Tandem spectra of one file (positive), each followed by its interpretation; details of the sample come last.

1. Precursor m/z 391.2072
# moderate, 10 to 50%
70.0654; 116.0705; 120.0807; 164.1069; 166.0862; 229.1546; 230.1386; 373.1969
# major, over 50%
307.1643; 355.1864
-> C17H31N2O8+; most likely C17H30N2O8 as [M+H]+. No structure assigned. Likely class: Carboxylic acids and derivatives. Confidence 0.96. Retention 33 s.
Possible structures for C17H30N2O8 [M+H]+ (probability): 0.15 CC(C)CC(NCC(=O)C(O)C(O)C(O)CO)C(=O)N1CCCC1C(=O)O (in silico); 0.85 other
Assigned peaks: 373.1969 C17H29N2O7+ (loss of H2O); 355.1864 C17H27N2O6+ (loss of 2 H2O); 307.1643 C16H23N2O4+ (loss of CH8O4); 230.1386 C11H20NO4+; 229.1546 C11H21N2O3+; 166.0862 C9H12NO2+; 164.1069 C10H14NO+; 120.0807 C8H10N+; 116.0705 C5H10NO2+; 70.0654 C4H8N+

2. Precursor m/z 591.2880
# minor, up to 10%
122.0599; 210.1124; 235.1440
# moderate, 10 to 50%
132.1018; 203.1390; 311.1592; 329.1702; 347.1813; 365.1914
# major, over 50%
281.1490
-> Unassigned. Retention 33 s.

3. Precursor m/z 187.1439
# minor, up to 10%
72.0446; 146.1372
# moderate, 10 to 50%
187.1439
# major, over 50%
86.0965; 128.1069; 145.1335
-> Neutral formula C9H18N2O2 ([M+H]+); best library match N-(5-acetamidopentyl)acetamide, SMILES CC(=O)NCCCCCNC(C)=O. Class: Organic acids and derivatives / Carboxylic acids and derivatives. Retention 35 s.
Assigned peaks: 187.1439 C9H19N2O2+ (precursor); 145.1335 C7H17N2O+ (loss of C2H2O); 128.1069 C7H14NO+ (piece *CCCCCNC(C)=O); 86.0965 C5H12N+; 72.0446 C3H6NO+

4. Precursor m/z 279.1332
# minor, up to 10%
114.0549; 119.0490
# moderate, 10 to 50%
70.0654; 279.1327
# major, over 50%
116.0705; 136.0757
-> tyrosyl-proline, C14H18N2O4, [M+H]+, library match (level 2). SMILES NC(Cc1ccc(O)cc1)C(=O)N1CCCC1C(=O)O Isomers are not excluded. (Organic acids and derivatives / Carboxylic acids and derivatives). Retention 35 s.
Assigned peaks: 279.1327 C14H19N2O4+ (precursor); 136.0757 C8H10NO+ tyrosine immonium; 119.0490 C8H7O+; 116.0705 C5H10NO2+ (piece *N1CCCC1C(=O)O); 114.0549 C5H8NO2+ (piece *N1CCCC1C(=O)O); 70.0654 C4H8N+ pyrrolinium (proline/pyrrolidine immonium)

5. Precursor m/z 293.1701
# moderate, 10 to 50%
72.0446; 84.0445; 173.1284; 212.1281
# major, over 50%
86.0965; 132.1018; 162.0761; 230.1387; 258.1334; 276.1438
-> Composition C12H25N2O6+; not identified further. Likely class: Carboxylic acids and derivatives. Confidence 0.97. Retention 36 s.
Assigned peaks: 276.1438 C12H22NO6+ (loss of NH3); 258.1334 C12H20NO5+ (loss of H2O + NH3); 230.1387 C11H20NO4+ (loss of CH5NO2); 212.1281 C11H18NO3+ (loss of CH7NO3); 173.1284 C8H17N2O2+; 162.0761 C6H12NO4+; 132.1018 C6H14NO2+; 86.0965 C5H12N+; 84.0445 C4H6NO+; 72.0446 C3H6NO+

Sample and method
Source: Homo sapiens
Instrument: Q Exactive
Study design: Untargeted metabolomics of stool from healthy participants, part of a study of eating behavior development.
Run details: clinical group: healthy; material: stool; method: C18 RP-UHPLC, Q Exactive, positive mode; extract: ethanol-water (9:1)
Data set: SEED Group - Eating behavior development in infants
